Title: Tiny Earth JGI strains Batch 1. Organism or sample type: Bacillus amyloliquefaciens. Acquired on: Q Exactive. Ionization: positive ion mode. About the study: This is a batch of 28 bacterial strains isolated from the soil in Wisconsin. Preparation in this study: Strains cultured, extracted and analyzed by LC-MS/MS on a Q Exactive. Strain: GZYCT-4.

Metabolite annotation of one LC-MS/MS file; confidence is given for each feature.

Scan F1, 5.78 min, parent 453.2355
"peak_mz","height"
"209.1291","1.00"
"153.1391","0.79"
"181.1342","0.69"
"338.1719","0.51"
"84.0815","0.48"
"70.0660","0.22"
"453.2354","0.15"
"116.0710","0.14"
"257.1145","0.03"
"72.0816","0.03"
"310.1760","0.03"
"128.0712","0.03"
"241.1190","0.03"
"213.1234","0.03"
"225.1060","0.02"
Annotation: Ion C21H33N4O7+, likely [M+H]+ of C21H32N4O7; structure open.
Fragment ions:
  453.2354: C21H33N4O7+ (precursor)
  338.1719: C16H24N3O5+
  209.1291: C11H17N2O2+
  181.1342: C10H17N2O+
  153.1391: C9H17N2+
  116.0710: C5H10NO2+
  84.0815: C5H10N+
  70.0660: C4H8N+

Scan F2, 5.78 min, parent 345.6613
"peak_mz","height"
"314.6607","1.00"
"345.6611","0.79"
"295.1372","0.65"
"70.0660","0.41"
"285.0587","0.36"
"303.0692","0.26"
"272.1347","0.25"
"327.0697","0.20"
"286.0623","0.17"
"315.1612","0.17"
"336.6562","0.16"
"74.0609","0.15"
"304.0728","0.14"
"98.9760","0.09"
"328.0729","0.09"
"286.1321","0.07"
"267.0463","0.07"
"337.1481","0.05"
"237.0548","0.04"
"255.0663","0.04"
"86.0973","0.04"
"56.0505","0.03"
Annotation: Unknown.

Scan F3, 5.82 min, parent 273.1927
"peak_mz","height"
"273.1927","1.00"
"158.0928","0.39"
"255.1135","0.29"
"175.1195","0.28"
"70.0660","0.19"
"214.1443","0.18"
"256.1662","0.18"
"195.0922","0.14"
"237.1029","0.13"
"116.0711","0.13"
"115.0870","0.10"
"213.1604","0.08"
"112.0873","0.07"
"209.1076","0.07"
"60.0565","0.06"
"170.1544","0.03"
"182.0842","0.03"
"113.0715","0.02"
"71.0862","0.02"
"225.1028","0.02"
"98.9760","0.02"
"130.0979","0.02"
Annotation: Ion C12H25N4O3+, likely [M+H]+ of C12H24N4O3; structure open.
Fragment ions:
  273.1927: C12H25N4O3+ (precursor)
  256.1662: C12H22N3O3+ (NH3 lost)
  214.1443: C11H20NO3+ (CH5N3 lost)
  213.1604: C11H21N2O2+ (CH4N2O lost)
  175.1195: C6H15N4O2+ (C6H10O lost)
  170.1544: C10H20NO+
  158.0928: C6H12N3O2+
  130.0979: C5H12N3O+
  116.0711: C5H10NO2+
  115.0870: C5H11N2O+
  113.0715: C5H9N2O+
  112.0873: C5H10N3+
  71.0862: C5H11+
  70.0660: C4H8N+

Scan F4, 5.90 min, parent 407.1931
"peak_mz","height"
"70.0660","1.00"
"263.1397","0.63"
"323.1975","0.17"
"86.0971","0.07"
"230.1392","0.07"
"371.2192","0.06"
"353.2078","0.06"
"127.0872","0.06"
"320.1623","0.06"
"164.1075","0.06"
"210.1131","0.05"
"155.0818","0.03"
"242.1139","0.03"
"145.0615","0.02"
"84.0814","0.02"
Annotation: Ion C19H27N4O6+, likely [M+H]+ of C19H26N4O6; structure open.
Candidates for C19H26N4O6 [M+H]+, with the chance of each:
  15% NC(CO)C(=O)NCC(=O)N1CCCC1C(=O)NC(Cc1ccccc1)C(=O)O (in silico)
  85% none of these
Fragment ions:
  323.1975: C17H27N2O4+ (C2N2O2 lost)
  320.1623: C16H22N3O4+ (C3H5NO2 lost)
  263.1397: C14H19N2O3+
  230.1392: C11H20NO4+
  210.1131: C11H16NO3+
  164.1075: C10H14NO+
  127.0872: C6H11N2O+
  86.0971: C5H12N+
  70.0660: C4H8N+

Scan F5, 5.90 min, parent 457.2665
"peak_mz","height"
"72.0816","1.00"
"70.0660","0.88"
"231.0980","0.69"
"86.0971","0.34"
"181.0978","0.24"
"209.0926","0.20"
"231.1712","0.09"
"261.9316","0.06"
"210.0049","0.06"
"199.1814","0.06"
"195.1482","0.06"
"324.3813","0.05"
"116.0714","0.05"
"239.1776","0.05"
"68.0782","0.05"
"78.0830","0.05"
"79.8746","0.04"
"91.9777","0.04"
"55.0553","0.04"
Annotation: Ion C21H37N4O7+, likely [M+H]+ of C21H36N4O7; structure open.
Candidates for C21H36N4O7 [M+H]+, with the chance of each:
  13% CC(C)CC(NC(=O)C(NC(=O)C1CCCN1C(=O)C(N)CCC(=O)O)C(C)C)C(=O)O (in silico)
  6% CCC(C)C(NC(=O)C(NC(=O)C1CCCN1C(=O)C(N)CCC(=O)O)C(C)C)C(=O)O (in silico)
  81% none of these
Fragment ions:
  231.1712: C11H23N2O3+
  231.0980: C9H15N2O5+
  209.0926: C10H13N2O3+
  199.1814: C11H23N2O+
  181.0978: C9H13N2O2+
  116.0714: C5H10NO2+
  86.0971: C5H12N+
  72.0816: C4H10N+
  70.0660: C4H8N+
  55.0553: C4H7+

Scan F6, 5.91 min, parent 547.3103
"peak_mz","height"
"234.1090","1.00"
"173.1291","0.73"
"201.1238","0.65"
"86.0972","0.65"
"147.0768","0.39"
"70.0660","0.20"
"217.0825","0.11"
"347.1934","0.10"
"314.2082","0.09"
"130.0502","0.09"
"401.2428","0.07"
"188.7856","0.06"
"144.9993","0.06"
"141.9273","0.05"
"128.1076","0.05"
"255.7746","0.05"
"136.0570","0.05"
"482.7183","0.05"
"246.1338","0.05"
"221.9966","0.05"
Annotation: Ion C23H43N6O9+, likely [M+H]+ of C23H42N6O9; structure open.
Fragment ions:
  347.1934: C14H27N4O6+
  314.2082: C15H28N3O4+
  246.1338: C11H20NO5+
  234.1090: C8H16N3O5+
  217.0825: C8H13N2O5+
  201.1238: C9H17N2O3+
  173.1291: C8H17N2O2+
  147.0768: C5H11N2O3+
  130.0502: C5H8NO3+
  128.1076: C7H14NO+
  86.0972: C5H12N+
  70.0660: C4H8N+

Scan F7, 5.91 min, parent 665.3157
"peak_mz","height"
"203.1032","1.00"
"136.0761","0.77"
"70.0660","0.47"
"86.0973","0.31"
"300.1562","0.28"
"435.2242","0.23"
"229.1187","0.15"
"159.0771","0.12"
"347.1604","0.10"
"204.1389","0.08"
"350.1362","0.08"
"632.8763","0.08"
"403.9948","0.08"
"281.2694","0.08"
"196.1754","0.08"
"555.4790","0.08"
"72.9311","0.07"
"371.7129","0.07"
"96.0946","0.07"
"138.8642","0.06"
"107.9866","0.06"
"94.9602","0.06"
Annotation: Ion C30H45N6O11+, likely [M+H]+ of C30H44N6O11; structure open.
Candidates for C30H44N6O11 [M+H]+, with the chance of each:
  14% CC(C)CC(N)C(=O)NC(CC(=O)O)C(=O)NC(C)C(=O)NC(Cc1ccc(O)cc1)C(=O)N1CCCC1C(=O)NC(CO)C(=O)O (in silico)
  86% none of these
Fragment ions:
  350.1362: C16H20N3O6+
  300.1562: C13H22N3O5+
  229.1187: C10H17N2O4+
  204.1389: C13H18NO+
  203.1032: C8H15N2O4+
  159.0771: C6H11N2O3+
  136.0761: C8H10NO+
  86.0973: C5H12N+
  70.0660: C4H8N+

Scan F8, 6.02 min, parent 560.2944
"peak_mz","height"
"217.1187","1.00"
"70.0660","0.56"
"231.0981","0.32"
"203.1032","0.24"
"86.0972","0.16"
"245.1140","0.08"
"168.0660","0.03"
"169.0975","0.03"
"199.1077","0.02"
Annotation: The ion is C24H42N5O10+.
Fragment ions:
  245.1140: C10H17N2O5+
  231.0981: C9H15N2O5+
  217.1187: C9H17N2O4+
  203.1032: C8H15N2O4+
  86.0972: C5H12N+
  70.0660: C4H8N+

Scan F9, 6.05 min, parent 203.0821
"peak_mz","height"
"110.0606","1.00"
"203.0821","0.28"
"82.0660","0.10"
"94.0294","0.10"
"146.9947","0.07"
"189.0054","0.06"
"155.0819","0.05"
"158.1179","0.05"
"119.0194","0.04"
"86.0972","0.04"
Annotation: The ion is C11H11N2O2+.
Fragment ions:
  203.0821: C11H11N2O2+ (precursor)
  110.0606: C6H8NO+ (C5H3NO lost)
  94.0294: C5H4NO+
  82.0660: C5H8N+

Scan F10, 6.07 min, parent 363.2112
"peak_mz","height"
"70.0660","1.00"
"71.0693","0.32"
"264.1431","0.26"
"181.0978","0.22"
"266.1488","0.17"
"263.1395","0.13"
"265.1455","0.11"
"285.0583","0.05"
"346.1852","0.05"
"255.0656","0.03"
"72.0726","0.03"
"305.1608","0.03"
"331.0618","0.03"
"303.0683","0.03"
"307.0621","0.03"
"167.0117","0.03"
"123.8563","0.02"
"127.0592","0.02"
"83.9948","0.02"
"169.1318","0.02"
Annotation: No confident match or formula.

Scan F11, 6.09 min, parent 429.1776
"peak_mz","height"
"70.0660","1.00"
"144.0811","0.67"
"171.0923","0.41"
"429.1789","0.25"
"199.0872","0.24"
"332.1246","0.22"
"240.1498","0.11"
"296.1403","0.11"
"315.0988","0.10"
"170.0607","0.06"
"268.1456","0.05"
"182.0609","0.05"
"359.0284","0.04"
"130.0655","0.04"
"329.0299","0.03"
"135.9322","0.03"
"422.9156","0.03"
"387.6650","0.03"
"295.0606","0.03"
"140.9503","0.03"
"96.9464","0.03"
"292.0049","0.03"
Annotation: Ion C21H25N4O6+, likely [M+H]+ of C21H24N4O6; structure open.
Candidates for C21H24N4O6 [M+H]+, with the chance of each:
  22% O=C(O)CC(NC(=O)C1Cc2c([nH]c3ccccc23)CN1C(=O)C1CCCN1)C(=O)O (in silico)
  78% none of these
Fragment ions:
  429.1789: C21H25N4O6+ (precursor)
  332.1246: C16H18N3O5+ (C5H7NO lost)
  315.0988: C16H15N2O5+
  296.1403: C17H18N3O2+
  268.1456: C16H18N3O+
  240.1498: C15H18N3+
  199.0872: C12H11N2O+
  182.0609: C12H8NO+
  171.0923: C11H11N2+
  170.0607: C11H8NO+
  144.0811: C10H10N+
  70.0660: C4H8N+

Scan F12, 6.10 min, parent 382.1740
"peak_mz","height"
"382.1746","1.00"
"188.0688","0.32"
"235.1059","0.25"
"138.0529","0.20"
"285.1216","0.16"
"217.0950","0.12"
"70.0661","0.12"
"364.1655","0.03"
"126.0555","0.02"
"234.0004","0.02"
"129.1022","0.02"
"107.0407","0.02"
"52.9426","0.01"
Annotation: Ion C19H25N3NaO4+, likely [M+Na]+ of C19H25N3O4; structure open.
Candidates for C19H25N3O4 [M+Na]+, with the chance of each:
  50% Pro-Pro-Phe, O=C(O)C(Cc1ccccc1)NC(=O)C1CCCN1C(=O)C1CCCN1
  50% none of these
Fragment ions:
  382.1746: C19H25N3NaO4+ (precursor)
  364.1655: C19H23N3NaO3+ (H2O lost)
  285.1216: C14H18N2NaO3+ (C5H7NO lost)
  235.1059: C10H16N2NaO3+
  217.0950: C10H14N2NaO2+
  188.0688: C9H11NNaO2+
  138.0529: C5H9NNaO2+
  129.1022: C6H13N2O+
  126.0555: C6H8NO2+
  70.0661: C4H8N+

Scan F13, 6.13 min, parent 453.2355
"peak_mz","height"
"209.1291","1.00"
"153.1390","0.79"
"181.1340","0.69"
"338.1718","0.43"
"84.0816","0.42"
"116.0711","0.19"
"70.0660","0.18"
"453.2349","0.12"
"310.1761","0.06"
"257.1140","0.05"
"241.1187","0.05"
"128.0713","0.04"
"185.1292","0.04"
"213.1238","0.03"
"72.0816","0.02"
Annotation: Ion C21H33N4O7+, likely [M+H]+ of C21H32N4O7; structure open.
Fragment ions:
  453.2349: C21H33N4O7+ (precursor)
  338.1718: C16H24N3O5+
  257.1140: C11H17N2O5+
  241.1187: C11H17N2O4+
  209.1291: C11H17N2O2+
  181.1340: C10H17N2O+
  153.1390: C9H17N2+
  128.0713: C6H10NO2+
  116.0711: C5H10NO2+
  84.0816: C5H10N+
  70.0660: C4H8N+

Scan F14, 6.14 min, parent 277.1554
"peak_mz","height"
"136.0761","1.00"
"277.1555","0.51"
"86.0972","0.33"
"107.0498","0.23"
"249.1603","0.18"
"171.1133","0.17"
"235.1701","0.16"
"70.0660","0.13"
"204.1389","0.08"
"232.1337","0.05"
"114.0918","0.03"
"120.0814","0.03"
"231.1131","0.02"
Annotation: Formula C15H20N2O3, ion [M+H]+. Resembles Cyclo(Tyr-Leu) (CC(C)CC1NC(=O)C(Cc2ccc(O)cc2)NC1=O) but not peak for peak; possibly an isomer.
Fragment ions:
  277.1555: C15H21N2O3+ (precursor)
  249.1603: C14H21N2O2+ (CO lost)
  232.1337: C14H18NO2+ (CH3NO lost)
  171.1133: C8H15N2O2+
  136.0761: C8H10NO+
  107.0498: C7H7O+
  86.0972: C5H12N+

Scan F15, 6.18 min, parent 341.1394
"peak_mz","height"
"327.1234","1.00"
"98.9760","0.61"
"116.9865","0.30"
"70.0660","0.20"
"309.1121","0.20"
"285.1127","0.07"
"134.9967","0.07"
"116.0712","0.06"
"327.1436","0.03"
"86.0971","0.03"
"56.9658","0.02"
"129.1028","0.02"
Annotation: No annotation.

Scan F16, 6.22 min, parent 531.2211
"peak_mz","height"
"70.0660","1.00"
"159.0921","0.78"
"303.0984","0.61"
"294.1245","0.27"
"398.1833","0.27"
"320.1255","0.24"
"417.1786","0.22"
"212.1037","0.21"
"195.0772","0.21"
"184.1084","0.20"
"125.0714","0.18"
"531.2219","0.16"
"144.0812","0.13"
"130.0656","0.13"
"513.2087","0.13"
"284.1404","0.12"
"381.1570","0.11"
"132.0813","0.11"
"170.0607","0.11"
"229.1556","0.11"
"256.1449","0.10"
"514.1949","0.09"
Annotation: Ion C24H31N6O8+, likely [M+H]+ of C24H30N6O8; structure open. Likely class: Polypeptides.
Candidates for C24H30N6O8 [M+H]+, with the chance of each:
  22% NC(=O)CC(N)C(=O)N1CCCC1C(=O)NC(Cc1c[nH]c2ccccc12)C(=O)NC(CC(=O)O)C(=O)O (in silico)
  78% none of these
Fragment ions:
  531.2219: C24H31N6O8+ (precursor)
  514.1949: C24H28N5O8+ (NH3 lost)
  417.1786: C20H25N4O6+
  320.1255: C15H18N3O5+
  303.0984: C15H15N2O5+
  294.1245: C17H16N3O2+
  284.1404: C16H18N3O2+
  256.1449: C15H18N3O+
  229.1556: C11H21N2O3+
  212.1037: C9H14N3O3+
  195.0772: C9H11N2O3+
  184.1084: C8H14N3O2+
  170.0607: C11H8NO+
  159.0921: C10H11N2+
  144.0812: C10H10N+
  132.0813: C9H10N+
  130.0656: C9H8N+
  125.0714: C6H9N2O+
  70.0660: C4H8N+

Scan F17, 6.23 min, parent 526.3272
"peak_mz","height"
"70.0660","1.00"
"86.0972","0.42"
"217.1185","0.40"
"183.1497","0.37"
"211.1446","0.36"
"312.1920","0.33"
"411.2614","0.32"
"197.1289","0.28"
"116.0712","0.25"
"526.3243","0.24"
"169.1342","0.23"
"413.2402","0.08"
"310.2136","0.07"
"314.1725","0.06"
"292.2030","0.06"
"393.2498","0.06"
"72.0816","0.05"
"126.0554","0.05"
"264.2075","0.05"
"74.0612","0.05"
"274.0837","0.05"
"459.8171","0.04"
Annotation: Ion C25H44N5O7+, likely [M+H]+ of C25H43N5O7; structure open. Likely class: Polypeptides.
Fragment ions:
  526.3243: C25H44N5O7+ (precursor)
  413.2402: C19H33N4O6+
  411.2614: C20H35N4O5+
  314.1725: C14H24N3O5+
  312.1920: C15H26N3O4+
  310.2136: C16H28N3O3+
  292.2030: C16H26N3O2+
  274.0837: C13H12N3O4+
  264.2075: C15H26N3O+
  217.1185: C9H17N2O4+
  211.1446: C11H19N2O2+
  197.1289: C10H17N2O2+
  183.1497: C10H19N2O+
  169.1342: C9H17N2O+
  126.0554: C6H8NO2+
  116.0712: C5H10NO2+
  86.0972: C5H12N+
  74.0612: C3H8NO+
  72.0816: C4H10N+
  70.0660: C4H8N+

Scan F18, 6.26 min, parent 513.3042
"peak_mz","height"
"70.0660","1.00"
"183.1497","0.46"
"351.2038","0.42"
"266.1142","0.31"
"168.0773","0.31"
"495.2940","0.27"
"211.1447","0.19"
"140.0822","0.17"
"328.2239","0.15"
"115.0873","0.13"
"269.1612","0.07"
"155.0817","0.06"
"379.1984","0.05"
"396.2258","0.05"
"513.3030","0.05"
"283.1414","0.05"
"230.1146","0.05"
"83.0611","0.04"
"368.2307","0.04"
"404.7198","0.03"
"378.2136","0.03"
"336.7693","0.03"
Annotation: Ion C23H41N6O7+, likely [M+H]+ of C23H40N6O7; structure open.
Fragment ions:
  513.3030: C23H41N6O7+ (precursor)
  495.2940: C23H39N6O6+ (H2O lost)
  396.2258: C18H30N5O5+
  379.1984: C18H27N4O5+
  351.2038: C17H27N4O4+
  328.2239: C16H30N3O4+
  283.1414: C12H19N4O4+
  266.1142: C12H16N3O4+
  230.1146: C9H16N3O4+
  211.1447: C11H19N2O2+
  183.1497: C10H19N2O+
  168.0773: C7H10N3O2+
  155.0817: C7H11N2O2+
  140.0822: C6H10N3O+
  115.0873: C5H11N2O+
  83.0611: C4H7N2+
  70.0660: C4H8N+

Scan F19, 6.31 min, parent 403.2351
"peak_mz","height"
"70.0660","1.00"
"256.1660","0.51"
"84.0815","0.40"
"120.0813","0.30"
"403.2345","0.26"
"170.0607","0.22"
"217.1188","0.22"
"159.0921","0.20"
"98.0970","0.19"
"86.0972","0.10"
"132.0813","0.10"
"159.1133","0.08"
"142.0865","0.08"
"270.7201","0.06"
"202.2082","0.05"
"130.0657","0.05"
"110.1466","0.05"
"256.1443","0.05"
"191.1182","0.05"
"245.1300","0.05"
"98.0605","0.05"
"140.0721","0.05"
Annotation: The ion is C21H31N4O4+.
Fragment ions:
  403.2345: C21H31N4O4+ (precursor)
  256.1660: C12H22N3O3+
  245.1300: C14H17N2O2+
  217.1188: C9H17N2O4+
  191.1182: C11H15N2O+
  170.0607: C11H8NO+
  159.1133: C7H15N2O2+
  159.0921: C10H11N2+
  142.0865: C7H12NO2+
  140.0721: C7H10NO2+
  132.0813: C9H10N+
  130.0657: C9H8N+
  120.0813: C8H10N+
  98.0970: C6H12N+
  98.0605: C5H8NO+
  86.0972: C5H12N+
  84.0815: C5H10N+
  70.0660: C4H8N+

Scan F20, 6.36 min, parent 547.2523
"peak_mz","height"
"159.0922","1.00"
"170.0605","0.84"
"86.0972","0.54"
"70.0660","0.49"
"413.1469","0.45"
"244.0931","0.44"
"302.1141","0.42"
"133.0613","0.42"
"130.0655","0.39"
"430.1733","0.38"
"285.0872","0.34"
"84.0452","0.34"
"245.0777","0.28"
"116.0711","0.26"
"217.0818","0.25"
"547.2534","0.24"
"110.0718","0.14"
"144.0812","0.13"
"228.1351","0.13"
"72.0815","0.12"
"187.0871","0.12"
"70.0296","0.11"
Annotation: Ion C25H35N6O8+, likely [M+H]+ of C25H34N6O8; structure open.
Candidates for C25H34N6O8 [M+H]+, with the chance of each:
  22% CC(C)C(NC(=O)C(CCC(N)=O)NC(=O)C(CC(=O)O)NC(=O)C(N)Cc1c[nH]c2ccccc12)C(=O)O (in silico)
  78% none of these
Fragment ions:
  547.2534: C25H35N6O8+ (precursor)
  430.1733: C20H24N5O6+
  413.1469: C20H21N4O6+
  302.1141: C15H16N3O4+
  285.0872: C15H13N2O4+
  245.0777: C9H13N2O6+
  244.0931: C9H14N3O5+
  228.1351: C10H18N3O3+
  187.0871: C11H11N2O+
  170.0605: C11H8NO+
  159.0922: C10H11N2+
  144.0812: C10H10N+
  133.0613: C4H9N2O3+
  130.0655: C9H8N+
  116.0711: C5H10NO2+
  110.0718: C5H8N3+
  86.0972: C5H12N+
  84.0452: C4H6NO+
  72.0815: C4H10N+
  70.0660: C4H8N+
  70.0296: C3H4NO+

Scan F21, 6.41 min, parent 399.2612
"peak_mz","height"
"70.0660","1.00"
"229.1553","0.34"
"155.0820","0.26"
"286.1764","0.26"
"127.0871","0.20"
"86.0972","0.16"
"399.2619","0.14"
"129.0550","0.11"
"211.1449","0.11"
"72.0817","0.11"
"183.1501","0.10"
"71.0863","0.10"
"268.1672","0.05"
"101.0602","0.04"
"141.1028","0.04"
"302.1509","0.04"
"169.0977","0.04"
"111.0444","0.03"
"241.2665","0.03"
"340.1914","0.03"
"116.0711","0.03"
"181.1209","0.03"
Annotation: Ion C19H35N4O5+, likely [M+H]+ of C19H34N4O5; structure open.
Fragment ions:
  399.2619: C19H35N4O5+ (precursor)
  286.1764: C13H24N3O4+
  268.1672: C13H22N3O3+
  229.1553: C11H21N2O3+
  211.1449: C11H19N2O2+
  183.1501: C10H19N2O+
  155.0820: C7H11N2O2+
  129.0550: C6H9O3+
  127.0871: C6H11N2O+
  101.0602: C5H9O2+
  86.0972: C5H12N+
  72.0817: C4H10N+
  71.0863: C5H11+
  70.0660: C4H8N+

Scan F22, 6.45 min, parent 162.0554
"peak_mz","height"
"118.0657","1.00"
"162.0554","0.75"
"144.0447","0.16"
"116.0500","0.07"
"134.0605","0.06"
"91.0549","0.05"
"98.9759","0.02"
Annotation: [M+H]+, C9H7NO2, O=C(O)c1c[nH]c2ccccc12, Indole-3-carboxylic acid [level 2].
Fragment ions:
  162.0554: C9H8NO2+ (precursor)
  144.0447: C9H6NO+ (H2O lost)
  134.0605: C8H8NO+ (CO lost)
  118.0657: C8H8N+ (CO2 lost)
  116.0500: C8H6N+ (CH2O2 lost)
  91.0549: C7H7+ (C2HNO2 lost)

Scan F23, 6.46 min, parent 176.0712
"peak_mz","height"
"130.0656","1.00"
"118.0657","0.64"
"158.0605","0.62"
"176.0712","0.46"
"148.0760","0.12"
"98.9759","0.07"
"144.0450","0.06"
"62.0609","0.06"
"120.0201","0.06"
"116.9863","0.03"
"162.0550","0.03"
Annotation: Ion C10H10NO2+, likely [M+H]+ of C10H9NO2; structure open.
Fragment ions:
  176.0712: C10H10NO2+ (precursor)
  158.0605: C10H8NO+ (H2O lost)
  148.0760: C9H10NO+ (CO lost)
  144.0450: C9H6NO+ (CH4O lost)
  130.0656: C9H8N+ (CH2O2 lost)
  118.0657: C8H8N+ (C2H2O2 lost)

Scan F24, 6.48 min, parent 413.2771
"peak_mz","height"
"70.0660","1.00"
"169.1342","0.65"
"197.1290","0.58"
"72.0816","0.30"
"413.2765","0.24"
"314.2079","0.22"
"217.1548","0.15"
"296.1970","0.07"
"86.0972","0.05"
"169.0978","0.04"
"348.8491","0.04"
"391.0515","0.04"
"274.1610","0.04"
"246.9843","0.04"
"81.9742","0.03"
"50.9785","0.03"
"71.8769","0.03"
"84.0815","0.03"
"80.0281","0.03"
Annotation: Ion C20H37N4O5+, likely [M+H]+ of C20H36N4O5; structure open.
Candidates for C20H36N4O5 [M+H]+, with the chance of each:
  20% CC(C)C(NC(=O)C(NC(=O)C(NC(=O)C1CCCN1)C(C)C)C(C)C)C(=O)O (in silico)
  80% none of these
Fragment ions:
  413.2765: C20H37N4O5+ (precursor)
  314.2079: C15H28N3O4+ (C5H9NO lost)
  217.1548: C10H21N2O3+
  197.1290: C10H17N2O2+
  169.1342: C9H17N2O+
  86.0972: C5H12N+
  72.0816: C4H10N+
  70.0660: C4H8N+

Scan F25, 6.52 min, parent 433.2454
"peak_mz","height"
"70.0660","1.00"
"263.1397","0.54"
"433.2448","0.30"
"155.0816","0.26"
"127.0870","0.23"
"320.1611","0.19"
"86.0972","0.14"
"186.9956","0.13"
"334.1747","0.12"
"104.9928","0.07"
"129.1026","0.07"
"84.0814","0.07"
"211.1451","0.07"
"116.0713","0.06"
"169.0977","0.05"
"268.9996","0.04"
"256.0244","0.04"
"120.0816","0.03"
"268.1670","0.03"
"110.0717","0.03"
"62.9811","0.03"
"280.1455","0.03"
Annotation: Ion C22H33N4O5+, likely [M+H]+ of C22H32N4O5; structure open. Likely class: Polypeptides.
Fragment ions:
  433.2448: C22H33N4O5+ (precursor)
  320.1611: C16H22N3O4+
  263.1397: C14H19N2O3+
  211.1451: C11H19N2O2+
  169.0977: C8H13N2O2+
  155.0816: C7H11N2O2+
  129.1026: C6H13N2O+
  127.0870: C6H11N2O+
  116.0713: C5H10NO2+
  86.0972: C5H12N+
  84.0814: C5H10N+
  70.0660: C4H8N+
